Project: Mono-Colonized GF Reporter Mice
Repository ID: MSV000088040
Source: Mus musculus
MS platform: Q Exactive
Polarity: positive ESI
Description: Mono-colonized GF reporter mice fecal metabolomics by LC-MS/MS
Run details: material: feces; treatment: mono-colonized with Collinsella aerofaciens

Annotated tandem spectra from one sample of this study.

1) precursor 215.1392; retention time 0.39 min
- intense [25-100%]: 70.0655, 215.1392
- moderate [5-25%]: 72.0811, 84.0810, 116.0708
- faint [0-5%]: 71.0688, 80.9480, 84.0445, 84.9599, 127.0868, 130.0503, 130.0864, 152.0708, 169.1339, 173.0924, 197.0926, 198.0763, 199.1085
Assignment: Likely formula C10H18N2O3 ([M+H]+, ion C10H19N2O3+).
Possible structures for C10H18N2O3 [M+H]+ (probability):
H-Pro-Val-OH, CC(C)C(NC(=O)C1CCCN1)C(=O)O (0.16)
none of these (0.84)
Assigned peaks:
m/z 215.1392 C10H19N2O3+ precursor
m/z 173.0924 C7H13N2O3+
m/z 169.1339 C9H17N2O+
m/z 130.0864 C6H12NO2+
m/z 130.0503 C5H8NO3+
m/z 116.0708 C5H10NO2+
m/z 84.0810 C5H10N+
m/z 72.0811 C4H10N+
m/z 70.0655 C4H8N+

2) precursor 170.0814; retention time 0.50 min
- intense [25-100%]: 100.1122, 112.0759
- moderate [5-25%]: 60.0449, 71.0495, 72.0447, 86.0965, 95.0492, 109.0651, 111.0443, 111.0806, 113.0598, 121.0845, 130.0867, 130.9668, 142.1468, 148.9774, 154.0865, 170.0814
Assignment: Ion formula C8H12NO3+; adduct and structure open.
Assigned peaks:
m/z 170.0814 C8H12NO3+ precursor
m/z 113.0598 C6H9O2+
m/z 112.0759 C6H10NO+
m/z 111.0806 C7H11O+
m/z 111.0443 C6H7O2+
m/z 109.0651 C7H9O+
m/z 95.0492 C6H7O+
m/z 86.0965 C5H12N+
m/z 72.0447 C3H6NO+
m/z 71.0495 C4H7O+
m/z 60.0449 C2H6NO+

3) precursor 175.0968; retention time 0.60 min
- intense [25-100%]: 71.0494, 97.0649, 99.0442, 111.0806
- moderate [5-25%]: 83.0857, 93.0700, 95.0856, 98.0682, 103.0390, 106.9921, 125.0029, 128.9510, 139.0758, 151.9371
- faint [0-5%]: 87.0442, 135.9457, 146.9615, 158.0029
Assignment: Ion formula C8H15O4+; adduct and structure open.
Assigned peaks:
m/z 139.0758 C8H11O2+
m/z 111.0806 C7H11O+
m/z 103.0390 C4H7O3+
m/z 99.0442 C5H7O2+
m/z 97.0649 C6H9O+
m/z 95.0856 C7H11+
m/z 93.0700 C7H9+
m/z 87.0442 C4H7O2+
m/z 83.0857 C6H11+
m/z 71.0494 C4H7O+

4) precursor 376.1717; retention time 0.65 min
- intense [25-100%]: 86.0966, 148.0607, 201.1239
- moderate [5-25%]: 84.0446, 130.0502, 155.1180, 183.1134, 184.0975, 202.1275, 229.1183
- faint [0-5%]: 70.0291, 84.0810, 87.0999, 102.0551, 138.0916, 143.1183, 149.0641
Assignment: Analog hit: Val-Glu | CC(C)C(N)C(=O)NC(CCC(=O)O)C(=O)O | [M+H]+ | delta +129.0426 | +C5H7NO3. So [M+H]+ of C15H25N3O8. The link is tentative.
Assigned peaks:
m/z 201.1239 C9H17N2O3+
m/z 184.0975 C9H14NO3+
m/z 148.0607 C5H10NO4+
m/z 130.0502 C5H8NO3+
m/z 102.0551 C4H8NO2+
m/z 84.0446 C4H6NO+

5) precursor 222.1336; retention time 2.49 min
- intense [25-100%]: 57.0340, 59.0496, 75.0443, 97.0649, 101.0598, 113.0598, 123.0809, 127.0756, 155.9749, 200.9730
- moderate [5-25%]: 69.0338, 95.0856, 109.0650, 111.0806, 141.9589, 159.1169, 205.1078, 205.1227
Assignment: Likely formula C9H16O5 ([M+NH4]+, ion C9H20NO5+).
Assigned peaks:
m/z 205.1078 C9H17O5+
m/z 127.0756 C7H11O2+
m/z 113.0598 C6H9O2+
m/z 111.0806 C7H11O+
m/z 109.0650 C7H9O+
m/z 101.0598 C5H9O2+
m/z 97.0649 C6H9O+
m/z 95.0856 C7H11+
m/z 75.0443 C3H7O2+
m/z 69.0338 C4H5O+
m/z 59.0496 C3H7O+
m/z 57.0340 C3H5O+

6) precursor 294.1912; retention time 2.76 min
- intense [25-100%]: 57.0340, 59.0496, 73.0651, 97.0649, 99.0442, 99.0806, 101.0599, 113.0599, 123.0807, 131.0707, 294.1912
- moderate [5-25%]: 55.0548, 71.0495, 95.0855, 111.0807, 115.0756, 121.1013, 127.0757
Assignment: Likely formula C13H24O6 ([M+NH4]+, ion C13H28NO6+).
Assigned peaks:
m/z 294.1912 C13H28NO6+ precursor
m/z 131.0707 C6H11O3+
m/z 127.0757 C7H11O2+
m/z 115.0756 C6H11O2+
m/z 113.0599 C6H9O2+
m/z 111.0807 C7H11O+
m/z 101.0599 C5H9O2+
m/z 99.0806 C6H11O+
m/z 99.0442 C5H7O2+
m/z 97.0649 C6H9O+
m/z 95.0855 C7H11+
m/z 73.0651 C4H9O+
m/z 71.0495 C4H7O+
m/z 59.0496 C3H7O+
m/z 57.0340 C3H5O+
m/z 55.0548 C4H7+

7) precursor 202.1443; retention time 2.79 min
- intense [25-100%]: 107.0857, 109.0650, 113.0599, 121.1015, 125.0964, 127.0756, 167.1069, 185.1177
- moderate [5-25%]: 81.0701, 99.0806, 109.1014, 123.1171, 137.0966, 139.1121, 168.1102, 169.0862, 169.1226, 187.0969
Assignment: Likely formula C10H16O3 ([M+NH4]+, ion C10H20NO3+).
Assigned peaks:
m/z 185.1177 C10H17O3+
m/z 167.1069 C10H15O2+
m/z 139.1121 C9H15O+
m/z 137.0966 C9H13O+
m/z 127.0756 C7H11O2+
m/z 125.0964 C8H13O+
m/z 123.1171 C9H15+
m/z 113.0599 C6H9O2+
m/z 109.1014 C8H13+
m/z 109.0650 C7H9O+
m/z 107.0857 C8H11+
m/z 99.0806 C6H11O+
m/z 81.0701 C6H9+

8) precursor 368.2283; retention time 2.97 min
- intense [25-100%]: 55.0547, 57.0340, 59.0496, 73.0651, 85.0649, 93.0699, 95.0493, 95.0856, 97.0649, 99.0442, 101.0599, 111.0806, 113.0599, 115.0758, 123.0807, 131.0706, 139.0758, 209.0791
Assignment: Likely formula C16H30O8 ([M+NH4]+, ion C16H34NO8+).
Assigned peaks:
m/z 139.0758 C8H11O2+
m/z 131.0706 C6H11O3+
m/z 115.0758 C6H11O2+
m/z 113.0599 C6H9O2+
m/z 111.0806 C7H11O+
m/z 101.0599 C5H9O2+
m/z 99.0442 C5H7O2+
m/z 97.0649 C6H9O+
m/z 95.0856 C7H11+
m/z 95.0493 C6H7O+
m/z 93.0699 C7H9+
m/z 85.0649 C5H9O+
m/z 73.0651 C4H9O+
m/z 59.0496 C3H7O+
m/z 57.0340 C3H5O+
m/z 55.0547 C4H7+

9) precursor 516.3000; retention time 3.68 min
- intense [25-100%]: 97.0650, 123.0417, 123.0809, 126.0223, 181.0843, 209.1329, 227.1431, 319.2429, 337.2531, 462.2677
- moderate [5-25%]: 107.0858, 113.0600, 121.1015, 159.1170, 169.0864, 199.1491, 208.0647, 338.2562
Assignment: Level 3: C26H45NO7S | [M+H]+ | Taurocholic acid or isomer | C12CC(O)C3(C)C(C(C)CCC(=O)NCCS(=O)(=O)O)CCC3C1C(O)CC1CC(O)CCC12C.
Assigned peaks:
m/z 462.2677 C26H40NO4S+
m/z 337.2531 C24H33O+
m/z 319.2429 C24H31+
m/z 227.1431 C16H19O+
m/z 209.1329 C16H17+
m/z 208.0647 C7H14NO4S+
m/z 199.1491 C15H19+
m/z 159.1170 C12H15+
m/z 126.0223 C2H8NO3S+
m/z 107.0858 C8H11+

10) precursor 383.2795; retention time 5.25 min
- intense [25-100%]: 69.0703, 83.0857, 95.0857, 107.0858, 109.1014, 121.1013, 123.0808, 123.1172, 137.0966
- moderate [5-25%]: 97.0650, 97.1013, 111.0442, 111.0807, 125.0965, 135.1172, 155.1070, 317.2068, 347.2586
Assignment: Ion formula C22H39O5+; adduct and structure open.
Assigned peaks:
m/z 347.2586 C22H35O3+
m/z 155.1070 C9H15O2+
m/z 137.0966 C9H13O+
m/z 135.1172 C10H15+
m/z 125.0965 C8H13O+
m/z 123.1172 C9H15+
m/z 111.0807 C7H11O+
m/z 111.0442 C6H7O2+
m/z 109.1014 C8H13+
m/z 107.0858 C8H11+
m/z 97.1013 C7H13+
m/z 97.0650 C6H9O+
m/z 95.0857 C7H11+
m/z 83.0857 C6H11+
m/z 69.0703 C5H9+

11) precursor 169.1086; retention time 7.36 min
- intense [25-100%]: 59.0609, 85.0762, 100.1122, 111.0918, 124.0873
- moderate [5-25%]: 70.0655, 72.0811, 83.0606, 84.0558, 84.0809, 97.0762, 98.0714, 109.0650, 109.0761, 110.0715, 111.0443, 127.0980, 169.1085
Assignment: Ion formula C7H13N4O+; adduct and structure open.
Assigned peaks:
m/z 169.1085 C7H13N4O+ precursor
m/z 127.0980 C5H11N4+
m/z 124.0873 C6H10N3+
m/z 111.0918 C6H11N2+
m/z 110.0715 C5H8N3+
m/z 109.0761 C6H9N2+
m/z 98.0714 C4H8N3+
m/z 97.0762 C5H9N2+
m/z 85.0762 C4H9N2+
m/z 84.0809 C5H10N+
m/z 84.0558 C3H6N3+
m/z 83.0606 C4H7N2+
m/z 72.0811 C4H10N+
m/z 70.0655 C4H8N+
m/z 59.0609 C2H7N2+
